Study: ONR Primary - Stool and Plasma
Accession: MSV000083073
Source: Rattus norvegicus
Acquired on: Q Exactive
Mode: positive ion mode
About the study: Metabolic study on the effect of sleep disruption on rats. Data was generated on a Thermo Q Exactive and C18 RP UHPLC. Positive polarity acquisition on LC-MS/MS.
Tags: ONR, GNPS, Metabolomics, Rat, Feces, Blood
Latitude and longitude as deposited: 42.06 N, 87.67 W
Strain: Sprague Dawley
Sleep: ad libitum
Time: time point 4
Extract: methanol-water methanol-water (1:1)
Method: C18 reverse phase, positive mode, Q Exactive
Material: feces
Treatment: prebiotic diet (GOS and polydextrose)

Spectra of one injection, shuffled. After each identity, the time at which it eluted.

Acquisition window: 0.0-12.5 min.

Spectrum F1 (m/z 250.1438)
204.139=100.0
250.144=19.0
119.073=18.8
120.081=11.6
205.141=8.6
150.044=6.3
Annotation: The ion is C14H20NO3+. Likely class: Carboxylic acids and derivatives. Eluted at 2.1 min.

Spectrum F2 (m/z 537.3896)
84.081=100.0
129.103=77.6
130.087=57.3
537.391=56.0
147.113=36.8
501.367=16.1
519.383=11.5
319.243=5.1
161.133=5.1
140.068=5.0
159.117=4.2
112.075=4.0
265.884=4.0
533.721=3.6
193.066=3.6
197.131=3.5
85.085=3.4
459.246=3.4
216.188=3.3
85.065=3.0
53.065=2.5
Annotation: Likely formula C30H52N2O6 ([M+H]+, ion C30H53N2O6+). Likely class: Steroids and steroid derivatives. Eluted at 3.6 min.
Structure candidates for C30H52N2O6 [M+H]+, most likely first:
  7% Lys-bMCA, CC(CCC(=O)NC(CCCCN)C(=O)O)C1CCC2C3C(O)C(O)C4CC(O)CCC4(C)C3CCC12C (in silico)
  5% Lys-CA, CC(CCC(=O)NC(CCCCN)C(=O)O)C1CCC2C3C(O)CC4CC(O)CCC4(C)C3CC(O)C12C
  88% not listed

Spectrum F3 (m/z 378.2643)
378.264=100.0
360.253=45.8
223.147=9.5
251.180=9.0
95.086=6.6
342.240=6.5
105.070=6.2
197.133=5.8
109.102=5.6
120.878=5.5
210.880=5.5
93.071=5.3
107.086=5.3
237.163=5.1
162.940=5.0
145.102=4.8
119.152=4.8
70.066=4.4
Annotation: The ion is C22H36NO4+. Eluted at 3.4 min.

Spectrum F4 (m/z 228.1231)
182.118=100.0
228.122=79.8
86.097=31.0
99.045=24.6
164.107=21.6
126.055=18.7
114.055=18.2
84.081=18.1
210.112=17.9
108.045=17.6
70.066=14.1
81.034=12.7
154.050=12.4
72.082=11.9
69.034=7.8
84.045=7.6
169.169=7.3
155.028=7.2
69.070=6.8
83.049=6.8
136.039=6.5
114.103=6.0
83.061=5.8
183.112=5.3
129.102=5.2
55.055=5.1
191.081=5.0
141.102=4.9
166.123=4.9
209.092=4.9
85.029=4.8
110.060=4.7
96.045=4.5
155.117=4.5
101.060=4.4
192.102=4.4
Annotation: The ion is C11H18NO4+. Eluted at 0.5 min.

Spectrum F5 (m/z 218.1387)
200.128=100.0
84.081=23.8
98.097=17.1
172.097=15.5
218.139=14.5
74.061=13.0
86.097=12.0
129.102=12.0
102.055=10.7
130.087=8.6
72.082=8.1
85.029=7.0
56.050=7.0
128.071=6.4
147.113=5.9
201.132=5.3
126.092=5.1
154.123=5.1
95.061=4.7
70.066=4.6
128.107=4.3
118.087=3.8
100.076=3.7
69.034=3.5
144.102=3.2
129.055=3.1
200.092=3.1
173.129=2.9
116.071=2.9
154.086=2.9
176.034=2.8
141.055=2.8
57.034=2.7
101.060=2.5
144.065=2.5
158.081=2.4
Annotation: Fragments: 200.128 C10H18NO3+, 172.097 C8H14NO3+, 98.097 C6H12N+, 84.081 C5H10N+. The ion is C10H20NO4+. Eluted at 0.4 min.

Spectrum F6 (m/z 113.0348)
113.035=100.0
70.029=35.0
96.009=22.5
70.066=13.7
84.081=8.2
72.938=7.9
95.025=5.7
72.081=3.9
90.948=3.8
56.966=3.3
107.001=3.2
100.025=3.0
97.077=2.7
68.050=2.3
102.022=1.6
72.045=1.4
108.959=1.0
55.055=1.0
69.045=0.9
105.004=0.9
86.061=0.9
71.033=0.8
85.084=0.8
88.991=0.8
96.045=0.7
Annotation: Fragments: 96.009 C4H2NO2+, 70.029 C3H4NO+. Likely formula C4H4N2O2 ([M+H]+, ion C4H5N2O2+). Eluted at 0.4 min.
Structure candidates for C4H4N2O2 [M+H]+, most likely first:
  50% Uracil, O=c1cc[nH]c(=O)[nH]1
  3% 4-iminooxazin-3-one, N=c1cco[nH]c1=O
  47% not listed

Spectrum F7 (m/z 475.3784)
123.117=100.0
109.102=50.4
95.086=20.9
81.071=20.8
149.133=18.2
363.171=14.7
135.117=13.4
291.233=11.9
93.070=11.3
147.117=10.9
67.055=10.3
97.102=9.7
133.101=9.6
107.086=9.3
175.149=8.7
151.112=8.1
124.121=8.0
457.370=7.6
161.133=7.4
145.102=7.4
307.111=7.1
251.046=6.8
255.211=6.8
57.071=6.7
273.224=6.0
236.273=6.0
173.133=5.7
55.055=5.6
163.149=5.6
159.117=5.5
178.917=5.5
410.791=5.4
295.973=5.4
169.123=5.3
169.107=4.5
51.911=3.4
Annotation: The ion is C30H51O4+. Eluted at 7.9 min.

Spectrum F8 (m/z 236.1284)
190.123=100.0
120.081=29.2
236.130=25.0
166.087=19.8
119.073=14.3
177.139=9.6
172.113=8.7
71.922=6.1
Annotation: Likely formula C13H17NO3 ([M+H]+, ion C13H18NO3+). Likely class: Carboxylic acids and derivatives. Eluted at 1.0 min.
Structure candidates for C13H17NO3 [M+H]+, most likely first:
  19% CC(=O)C(C)NC(Cc1ccccc1)C(=O)O (in silico)
  81% not listed

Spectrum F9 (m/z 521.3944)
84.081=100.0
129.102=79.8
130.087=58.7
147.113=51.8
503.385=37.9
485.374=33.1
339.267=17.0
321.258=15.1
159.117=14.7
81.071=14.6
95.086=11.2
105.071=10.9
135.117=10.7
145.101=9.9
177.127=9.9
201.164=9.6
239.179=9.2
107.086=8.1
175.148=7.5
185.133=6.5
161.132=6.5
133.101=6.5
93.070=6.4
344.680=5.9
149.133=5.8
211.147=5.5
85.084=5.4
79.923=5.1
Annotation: Level 2: Lys-CDCA | C30H52N2O5 | [M+H]+ | CC(CCC(=O)NC(CCCCN)C(=O)O)C1CCC2C3C(O)CC4CC(O)CCC4(C)C3CCC12C Alternative with the same formula: Lys-HDCA (CC(CCC(=O)NC(CCCCN)C(=O)O)C1CCC2C3CC(O)C4CC(O)CCC4(C)C3CCC12C). Eluted at 4.0 min.

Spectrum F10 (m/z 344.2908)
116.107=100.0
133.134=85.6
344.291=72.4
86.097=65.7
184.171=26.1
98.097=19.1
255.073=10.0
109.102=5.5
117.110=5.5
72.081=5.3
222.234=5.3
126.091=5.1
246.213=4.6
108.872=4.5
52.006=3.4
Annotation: Likely formula C18H37N3O3 ([M+H]+, ion C18H38N3O3+). Likely class: Carboxylic acids and derivatives. Eluted at 3.3 min.

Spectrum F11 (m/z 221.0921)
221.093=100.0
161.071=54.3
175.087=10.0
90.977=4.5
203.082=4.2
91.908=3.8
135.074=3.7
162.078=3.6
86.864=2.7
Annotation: Likely formula C11H12N2O3 ([M+H]+, ion C11H13N2O3+). Eluted at 2.6 min.

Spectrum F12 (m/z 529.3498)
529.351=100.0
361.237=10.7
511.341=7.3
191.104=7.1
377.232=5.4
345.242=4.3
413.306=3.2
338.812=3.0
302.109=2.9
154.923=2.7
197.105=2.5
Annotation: Likely formula C30H50O6 ([M+Na]+, ion C30H50NaO6+). Likely class: Prenol lipids. Eluted at 5.0 min.

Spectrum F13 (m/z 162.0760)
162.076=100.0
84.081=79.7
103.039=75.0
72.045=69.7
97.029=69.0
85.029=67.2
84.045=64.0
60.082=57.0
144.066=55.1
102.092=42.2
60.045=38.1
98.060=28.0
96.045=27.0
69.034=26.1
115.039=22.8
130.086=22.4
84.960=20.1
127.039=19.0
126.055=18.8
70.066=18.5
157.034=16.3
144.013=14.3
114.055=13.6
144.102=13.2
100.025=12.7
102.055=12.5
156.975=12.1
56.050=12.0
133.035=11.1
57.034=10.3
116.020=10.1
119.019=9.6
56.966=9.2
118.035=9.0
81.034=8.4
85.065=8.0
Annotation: The ion is C6H12NO4+. Eluted at 0.2 min.

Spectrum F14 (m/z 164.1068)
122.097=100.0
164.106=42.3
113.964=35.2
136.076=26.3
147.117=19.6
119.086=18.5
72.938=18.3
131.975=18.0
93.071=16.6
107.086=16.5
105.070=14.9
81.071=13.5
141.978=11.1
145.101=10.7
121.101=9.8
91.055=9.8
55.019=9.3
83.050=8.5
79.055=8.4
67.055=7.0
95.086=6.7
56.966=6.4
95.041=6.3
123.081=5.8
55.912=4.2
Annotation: Main product ions: 136.076 C8H10NO+, 122.097 C8H12N+, 119.086 C9H11+, 93.071 C7H9+. The ion is C10H14NO+. Eluted at 4.1 min.

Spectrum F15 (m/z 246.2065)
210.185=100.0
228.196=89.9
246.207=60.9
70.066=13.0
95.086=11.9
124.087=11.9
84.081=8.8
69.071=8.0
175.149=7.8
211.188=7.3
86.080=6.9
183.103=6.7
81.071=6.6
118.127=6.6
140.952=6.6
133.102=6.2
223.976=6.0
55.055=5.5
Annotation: Assigned ions: 228.196 C13H26NO2+, 210.185 C13H24NO+, 70.066 C4H8N+. Likely formula C13H27NO3 ([M+H]+, ion C13H28NO3+). Eluted at 3.2 min.

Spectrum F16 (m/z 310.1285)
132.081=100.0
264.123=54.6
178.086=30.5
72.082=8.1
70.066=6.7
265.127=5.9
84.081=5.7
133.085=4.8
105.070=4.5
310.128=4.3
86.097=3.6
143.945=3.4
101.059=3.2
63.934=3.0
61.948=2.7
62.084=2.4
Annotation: Fragments: 264.123 C14H18NO4+, 178.086 C10H12NO2+, 132.081 C9H10N+, 84.081 C5H10N+, 72.082 C4H10N+, 70.066 C4H8N+. Level 4: C15H19NO6 | [M+H]+. Eluted at 2.3 min.
